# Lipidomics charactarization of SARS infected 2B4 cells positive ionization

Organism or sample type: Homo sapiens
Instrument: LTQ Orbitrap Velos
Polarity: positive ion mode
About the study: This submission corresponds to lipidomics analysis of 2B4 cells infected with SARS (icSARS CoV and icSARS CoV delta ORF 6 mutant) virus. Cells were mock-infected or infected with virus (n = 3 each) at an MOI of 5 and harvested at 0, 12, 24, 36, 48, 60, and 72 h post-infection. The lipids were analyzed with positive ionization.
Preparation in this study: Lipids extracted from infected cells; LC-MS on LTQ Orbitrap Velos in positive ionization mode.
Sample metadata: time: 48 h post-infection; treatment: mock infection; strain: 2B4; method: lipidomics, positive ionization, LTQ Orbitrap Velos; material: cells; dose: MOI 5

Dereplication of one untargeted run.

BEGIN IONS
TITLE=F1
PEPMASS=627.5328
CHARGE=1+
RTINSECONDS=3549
91.0540 250 C7H7+
93.0697 172 C7H9+
95.0854 467 C7H11+
97.1010 142 C7H13+
105.0696 217 C8H9+
107.0853 106 C8H11+
109.1009 272 C8H13+
119.0852 354 C9H11+
121.1008 126 C9H13+
123.1165 145 C9H15+
131.0851 137 C10H11+
133.1009 229 C10H13+
203.1791 150 C15H23+
341.3039 999 C21H41O3+
395.3156 119 C24H43O4+
608.6244 305
609.6265 215
627.5342 168 C41H71O4+ precursor
END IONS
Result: Ion C41H71O4+, likely [M+H-H2O]+ of C41H72O5; structure open. Class: Glycerolipids.

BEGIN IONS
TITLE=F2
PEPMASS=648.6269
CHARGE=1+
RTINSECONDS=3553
252.2683 286 C17H34N+
264.2683 999 C18H34N+
282.2789 161 C18H36NO+
END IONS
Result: Lipid: Cer 18:1;O2/24:1 (C42H81NO3, [M+H]+). Double-bond positions are not determined.

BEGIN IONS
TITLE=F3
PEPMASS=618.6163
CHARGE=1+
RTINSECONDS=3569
250.2523 140 C17H32N+
252.2679 371 C17H34N+
264.2680 999 C18H34N+
282.2785 163 C18H36NO+
END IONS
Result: Level 3: Cer 18:1;O2/23:0 | C41H81NO3 | [M+H-H2O]+. Double-bond positions are not determined.

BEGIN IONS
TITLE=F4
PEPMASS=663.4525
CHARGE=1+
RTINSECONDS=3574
439.2021 217 C26H32O4P+
495.2642 999 C30H40O4P+ (C12H24 lost)
551.3273 443 C34H48O4P+ (C8H16 lost)
607.3893 103 C38H56O4P+ (C4H8 lost)
END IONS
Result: [M+H]+ of Tris(2,4-di-tert-butylphenyl)phosphate (C42H63O4P); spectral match. CC(C)(C)c1ccc(OP(=O)(Oc2ccc(C(C)(C)C)cc2C(C)(C)C)Oc2ccc(C(C)(C)C)cc2C(C)(C)C)c(C(C)(C)C)c1 Regioisomers cannot be ruled out by MS2. Belongs to Organic acids and derivatives / Organic phosphoric acids and derivatives.

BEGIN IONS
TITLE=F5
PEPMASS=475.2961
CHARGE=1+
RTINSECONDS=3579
251.0460 90 C12H12O4P+
307.1085 519 C16H20O4P+ (C12H24 lost)
363.1708 999 C20H28O4P+ (C8H16 lost)
376.3922 154
377.3960 100
419.2332 474 C24H36O4P+ (C4H8 lost)
END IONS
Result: Ion C28H44O4P+, likely [M+H]+ of C28H43O4P; structure open. Class: Organic phosphoric acids and derivatives.
Possible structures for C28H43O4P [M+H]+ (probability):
0.35 bis(2,4-ditert-butylphenyl) hydrogen phosphate, CC(C)(C)c1ccc(OP(=O)(O)Oc2ccc(C(C)(C)C)cc2C(C)(C)C)c(C(C)(C)C)c1
0.65 other

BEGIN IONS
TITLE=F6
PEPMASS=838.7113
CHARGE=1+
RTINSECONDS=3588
184.0730 62
264.2681 203 C18H34N+
280.2992 181 C19H38N+
292.2993 999 C20H38N+
310.3098 74 C20H40NO+
END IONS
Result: Ion C50H96NO8+, likely [M+H]+ of C50H95NO8; structure open. Class: Sphingolipids.

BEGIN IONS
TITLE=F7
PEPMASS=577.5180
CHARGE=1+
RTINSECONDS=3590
93.0697 90 C7H9+
95.0854 999 C7H11+
97.1010 447 C7H13+
107.0853 104 C8H11+
109.1009 639 C8H13+
111.1167 187 C8H15+
121.1009 360 C9H13+
123.1165 334 C9H15+
135.1165 344 C10H15+
137.1322 149 C10H17+
149.1321 151 C11H17+
151.1477 98 C11H19+
163.1475 66 C12H19+
165.1633 67 C12H21+
239.2363 133 C16H31O+
247.2413 103 C18H31+
265.2518 216 C18H33O+
577.5180 819 C37H69O4+ precursor
END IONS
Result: Composition C37H69O4+; not identified further.

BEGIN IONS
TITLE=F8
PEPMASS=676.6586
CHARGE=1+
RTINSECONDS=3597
264.2681 60 C18H34N+
280.2992 291 C19H38N+
292.2993 999 C20H38N+
310.3099 214 C20H40NO+
658.6488 73 C44H84NO2+ (H2O lost)
676.6595 147 C44H86NO3+ precursor
END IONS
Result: Ion C44H86NO3+, likely [M+H]+ of C44H85NO3; structure open. Class: Sphingolipids.

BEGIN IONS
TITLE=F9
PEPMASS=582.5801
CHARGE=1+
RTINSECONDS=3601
298.3098 486 C19H40NO+
311.2938 414 C20H39O2+
582.5807 999 C37H76NO3+ precursor
END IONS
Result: Composition C37H76NO3+; not identified further.

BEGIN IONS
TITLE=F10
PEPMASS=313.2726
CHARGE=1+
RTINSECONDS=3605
95.0854 125 C7H11+
97.1010 42 C7H13+
103.0751 15 C5H11O2+
109.1009 92 C8H13+
111.1167 15 C8H15+
117.0910 9 C6H13O2+ (C13H24O lost)
123.1166 48 C9H15+ (C10H22O3 lost)
125.1321 7 C9H17+ (C10H20O3 lost)
131.1066 6 C7H15O2+ (C12H22O lost)
137.1322 22 C10H17+ (C9H20O3 lost)
151.1476 7 C11H19+ (C8H18O3 lost)
165.1644 7 C12H21+ (C7H16O3 lost)
187.1683 6 C11H23O2+ (C8H14O lost)
221.2255 8 C16H29+ (C3H8O3 lost)
239.2364 33 C16H31O+ (C3H6O2 lost)
257.2469 118 C16H33O2+ (C3H4O lost)
313.2729 999 C19H37O3+ precursor
END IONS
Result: Composition C19H37O3+; not identified further. Class: Glycerolipids.

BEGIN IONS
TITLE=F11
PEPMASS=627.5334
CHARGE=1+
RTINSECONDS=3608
91.0540 222 C7H7+
93.0697 134 C7H9+
95.0853 387 C7H11+
97.1010 136 C7H13+
105.0697 200 C8H9+
107.0852 89 C8H11+
109.1009 210 C8H13+
117.0697 98 C9H9+
119.0852 261 C9H11+
121.1009 131 C9H13+
123.1164 135 C9H15+
131.0850 111 C10H11+
133.1008 171 C10H13+
147.1163 98 C11H15+
203.1790 162 C15H23+
341.3038 999 C21H41O3+
395.3145 99 C24H43O4+
627.5342 239 C41H71O4+ precursor
END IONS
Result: Ion C41H71O4+, likely [M+H-H2O]+ of C41H72O5; structure open. Class: Glycerolipids.

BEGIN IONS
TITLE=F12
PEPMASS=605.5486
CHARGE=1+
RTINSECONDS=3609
93.0698 46 C7H9+
95.0854 426 C7H11+
97.1011 234 C7H13+
107.0854 40 C8H11+
109.1010 295 C8H13+
111.1167 117 C8H15+
121.1010 168 C9H13+
123.1166 161 C9H15+
135.1166 179 C10H15+
137.1323 71 C10H17+
149.1322 79 C11H17+
151.1478 40 C11H19+
163.1477 38 C12H19+
165.1635 35 C12H21+
247.2419 59 C18H31+
265.2523 137 C18H33O+
267.2674 52 C18H35O+
605.5479 999 C39H73O4+ precursor
END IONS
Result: Ion C39H73O4+, likely [M+H-H2O]+ of C39H74O5; structure open. Class: Glycerolipids.

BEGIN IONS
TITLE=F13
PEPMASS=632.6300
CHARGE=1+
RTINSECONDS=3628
252.2684 141 C17H34N+
264.2684 999 C18H34N+
265.2718 63
282.2789 213 C18H36NO+
632.6330 53 C42H82NO2+ precursor
END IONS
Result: Composition C42H82NO2+; not identified further. Class: Sphingolipids.

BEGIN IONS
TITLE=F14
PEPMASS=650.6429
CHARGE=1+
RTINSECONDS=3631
95.0855 21 C7H11+
97.1011 15 C7H13+
109.1010 18 C8H13+
123.1168 10 C9H15+
254.2835 10 C17H36N+
264.2675 18 C18H34N+
266.2839 120 C18H36N+
282.2795 8 C18H36NO+
284.2944 177 C18H38NO+
285.2971 9
366.3709 14 C24H48NO+
384.3832 69 C24H50NO2+
632.6323 106 C42H82NO2+ (H2O lost)
633.6345 12
650.6437 999 C42H84NO3+ precursor
END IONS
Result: Composition C42H84NO3+; not identified further. Class: Sphingolipids.

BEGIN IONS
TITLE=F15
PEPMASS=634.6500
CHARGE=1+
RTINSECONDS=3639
264.2682 246 C18H34N+
265.2715 261
266.2840 999 C18H36N+
282.2785 52 C18H36NO+
283.2820 54
284.2948 133 C18H38NO+
368.3879 386 C24H50NO+
616.6377 402 C42H82NO+ (H2O lost)
END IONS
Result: Composition C42H84NO2+; not identified further.

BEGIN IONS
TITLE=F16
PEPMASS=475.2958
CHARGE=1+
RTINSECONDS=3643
251.0466 79 C12H12O4P+
307.1086 464 C16H20O4P+ (C12H24 lost)
363.1709 999 C20H28O4P+ (C8H16 lost)
376.3921 50
419.2332 447 C24H36O4P+ (C4H8 lost)
END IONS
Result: Ion C28H44O4P+, likely [M+H]+ of C28H43O4P; structure open. Class: Organic phosphoric acids and derivatives.
Possible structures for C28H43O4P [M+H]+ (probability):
0.35 bis(2,4-ditert-butylphenyl) hydrogen phosphate, CC(C)(C)c1ccc(OP(=O)(O)Oc2ccc(C(C)(C)C)cc2C(C)(C)C)c(C(C)(C)C)c1
0.65 other

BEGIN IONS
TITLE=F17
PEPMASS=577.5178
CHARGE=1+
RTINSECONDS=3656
93.0697 62 C7H9+
95.0854 662 C7H11+
97.1011 313 C7H13+
107.0852 61 C8H11+
109.1010 460 C8H13+
111.1167 161 C8H15+
121.1010 260 C9H13+
123.1165 264 C9H15+
135.1166 257 C10H15+
137.1322 108 C10H17+
149.1322 121 C11H17+
151.1479 70 C11H19+
163.1476 54 C12H19+
165.1633 66 C12H21+
239.2365 127 C16H31O+
247.2411 94 C18H31+
265.2524 191 C18H33O+
577.5181 999 C37H69O4+ precursor
END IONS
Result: Composition C37H69O4+; not identified further. Class: Glycerolipids.

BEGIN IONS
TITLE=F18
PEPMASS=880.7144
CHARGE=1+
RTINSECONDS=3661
184.0730 999 C5H15NO4P+
880.7197 296 C52H99NO7P+ precursor
END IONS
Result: [M+H]+ of PC O-44:4, C52H98NO7P.

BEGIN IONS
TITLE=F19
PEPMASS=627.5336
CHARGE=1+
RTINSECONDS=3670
91.0541 286 C7H7+
93.0698 188 C7H9+
95.0854 489 C7H11+
97.1011 178 C7H13+
105.0698 216 C8H9+
107.0855 120 C8H11+
109.1009 261 C8H13+
117.0696 104 C9H9+
119.0853 314 C9H11+
121.1009 127 C9H13+
123.1167 139 C9H15+
131.0853 124 C10H11+
133.1010 259 C10H13+
147.1163 97 C11H15+
203.1792 174 C15H23+
341.3042 999 C21H41O3+
395.3142 79 C24H43O4+
627.5336 152 C41H71O4+ precursor
END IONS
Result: Ion C41H71O4+, likely [M+H-H2O]+ of C41H72O5; structure open. Class: Glycerolipids.

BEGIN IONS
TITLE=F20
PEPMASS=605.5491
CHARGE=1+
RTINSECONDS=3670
93.0700 67 C7H9+
95.0855 673 C7H11+
97.1011 381 C7H13+
107.0854 68 C8H11+
109.1010 459 C8H13+
111.1167 218 C8H15+
121.1011 259 C9H13+
123.1167 241 C9H15+
135.1167 272 C10H15+
137.1322 114 C10H17+
149.1323 114 C11H17+
151.1482 67 C11H19+
163.1479 58 C12H19+
165.1634 66 C12H21+
247.2419 95 C18H31+
265.2521 233 C18H33O+
267.2680 60 C18H35O+
605.5491 999 C39H73O4+ precursor
END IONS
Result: Ion C39H73O4+, likely [M+H-H2O]+ of C39H74O5; structure open. Class: Glycerolipids.

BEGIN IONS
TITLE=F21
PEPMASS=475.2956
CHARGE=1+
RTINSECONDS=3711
251.0465 76 C12H12O4P+
307.1088 460 C16H20O4P+ (C12H24 lost)
363.1712 999 C20H28O4P+ (C8H16 lost)
419.2335 461 C24H36O4P+ (C4H8 lost)
END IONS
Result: Ion C28H44O4P+, likely [M+H]+ of C28H43O4P; structure open.
Possible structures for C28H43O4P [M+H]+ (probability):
0.36 bis(2,4-ditert-butylphenyl) hydrogen phosphate, CC(C)(C)c1ccc(OP(=O)(O)Oc2ccc(C(C)(C)C)cc2C(C)(C)C)c(C(C)(C)C)c1
0.64 other

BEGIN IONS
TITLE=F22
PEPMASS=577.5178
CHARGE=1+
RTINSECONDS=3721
93.0697 139 C7H9+
95.0854 999 C7H11+
97.1010 417 C7H13+
107.0854 135 C8H11+
109.1009 633 C8H13+
111.1166 122 C8H15+
121.1009 324 C9H13+
123.1165 247 C9H15+
135.1165 321 C10H15+
137.1324 94 C10H17+
149.1322 160 C11H17+
151.1472 50 C11H19+
163.1479 59 C12H19+
265.2520 73 C18H33O+
577.5170 126 C37H69O4+ precursor
END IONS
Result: Composition C37H69O4+; not identified further. Class: Glycerolipids.

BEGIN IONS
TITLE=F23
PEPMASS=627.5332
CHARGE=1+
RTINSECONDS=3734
91.0542 269 C7H7+
93.0698 172 C7H9+
95.0854 476 C7H11+
97.1010 141 C7H13+
105.0698 218 C8H9+
107.0855 104 C8H11+
109.1010 271 C8H13+
117.0697 99 C9H9+
119.0853 330 C9H11+
121.1010 134 C9H13+
123.1167 134 C9H15+
131.0852 137 C10H11+
133.1010 207 C10H13+
147.1166 102 C11H15+
203.1790 174 C15H23+
341.3041 999 C21H41O3+
395.3155 95 C24H43O4+
627.5358 150 C41H71O4+ precursor
END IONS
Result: Ion C41H71O4+, likely [M+H-H2O]+ of C41H72O5; structure open. Class: Glycerolipids.

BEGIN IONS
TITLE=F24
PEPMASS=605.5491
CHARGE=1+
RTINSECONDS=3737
93.0698 115 C7H9+
95.0854 999 C7H11+
97.1011 515 C7H13+
107.0853 113 C8H11+
109.1010 696 C8H13+
111.1167 281 C8H15+
121.1010 395 C9H13+
123.1166 357 C9H15+
135.1166 382 C10H15+
137.1322 157 C10H17+
149.1322 198 C11H17+
151.1477 101 C11H19+
163.1479 86 C12H19+
165.1634 77 C12H21+
247.2415 134 C18H31+
265.2520 298 C18H33O+
267.2679 99 C18H35O+
605.5487 925 C39H73O4+ precursor
END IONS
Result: Composition C39H73O4+; not identified further.

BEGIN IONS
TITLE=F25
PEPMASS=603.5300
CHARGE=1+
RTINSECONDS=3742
93.0698 195 C7H9+
95.0854 999 C7H11+
97.1011 470 C7H13+
107.0854 175 C8H11+
109.1010 611 C8H13+
111.1167 211 C8H15+
121.1010 464 C9H13+
123.1166 328 C9H15+
135.1165 488 C10H15+
137.1321 148 C10H17+
149.1322 238 C11H17+
151.1479 91 C11H19+
163.1476 138 C12H19+
165.1634 72 C12H21+
177.1629 61 C13H21+
247.2417 137 C18H31+
265.2521 262 C18H33O+
603.5341 678 C39H71O4+ precursor
END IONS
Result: Ion C39H71O4+, likely [M+H-H2O]+ of C39H72O5; structure open. Class: Glycerolipids.

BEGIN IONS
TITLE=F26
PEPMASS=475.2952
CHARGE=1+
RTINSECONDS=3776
251.0460 75 C12H12O4P+
307.1085 550 C16H20O4P+ (C12H24 lost)
363.1708 999 C20H28O4P+ (C8H16 lost)
419.2330 374 C24H36O4P+ (C4H8 lost)
END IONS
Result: Ion C28H44O4P+, likely [M+H]+ of C28H43O4P; structure open.
Possible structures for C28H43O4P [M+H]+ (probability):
0.36 bis(2,4-ditert-butylphenyl) hydrogen phosphate, CC(C)(C)c1ccc(OP(=O)(O)Oc2ccc(C(C)(C)C)cc2C(C)(C)C)c(C(C)(C)C)c1
0.64 other

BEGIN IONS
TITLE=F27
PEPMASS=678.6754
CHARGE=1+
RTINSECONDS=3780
95.0855 210 C7H11+
97.1012 115 C7H13+
109.1011 139 C8H13+
111.1167 48 C8H15+
123.1168 49 C9H15+
184.0730 326
282.3150 97 C19H40N+
294.3152 688 C20H40N+
312.3258 799 C20H42NO+
366.3724 42 C24H48NO+
384.3835 59
630.6525 89
642.6542 52 C44H84NO+ (2 H2O lost)
660.6641 333 C44H86NO2+ (H2O lost)
678.6746 999 C44H88NO3+ precursor
END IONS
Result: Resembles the [M+H]+ spectrum of Cer 42:1;O2 (m/z 650.6446); the precursor differs by +C2H4. Likely C44H87NO3, observed as [M+H]+. The scaffold is a hypothesis.

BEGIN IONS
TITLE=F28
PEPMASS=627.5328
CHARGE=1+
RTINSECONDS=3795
91.0542 197 C7H7+
93.0697 136 C7H9+
95.0854 360 C7H11+
97.1010 159 C7H13+
105.0696 177 C8H9+
107.0853 94 C8H11+
109.1009 206 C8H13+
117.0697 75 C9H9+
119.0852 230 C9H11+
121.1008 113 C9H13+
123.1166 122 C9H15+
131.0854 91 C10H11+
133.1008 218 C10H13+
147.1163 90 C11H15+
203.1789 172 C15H23+
341.3039 999 C21H41O3+
395.3153 80 C24H43O4+
627.5337 207 C41H71O4+ precursor
END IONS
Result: Ion C41H71O4+, likely [M+H-H2O]+ of C41H72O5; structure open. Class: Glycerolipids.

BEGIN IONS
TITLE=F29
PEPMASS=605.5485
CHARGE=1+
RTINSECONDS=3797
93.0699 180 C7H9+
95.0855 999 C7H11+
97.1011 458 C7H13+
107.0854 144 C8H11+
109.1010 564 C8H13+
111.1168 213 C8H15+
121.1010 386 C9H13+
123.1167 234 C9H15+
135.1166 324 C10H15+
137.1326 70 C10H17+
149.1321 137 C11H17+
151.1479 45 C11H19+
163.1476 43 C12H19+
247.2413 46 C18H31+
265.2513 56 C18H33O+
605.5505 59 C39H73O4+ precursor
END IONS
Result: Ion C39H73O4+, likely [M+H-H2O]+ of C39H74O5; structure open. Class: Glycerolipids.
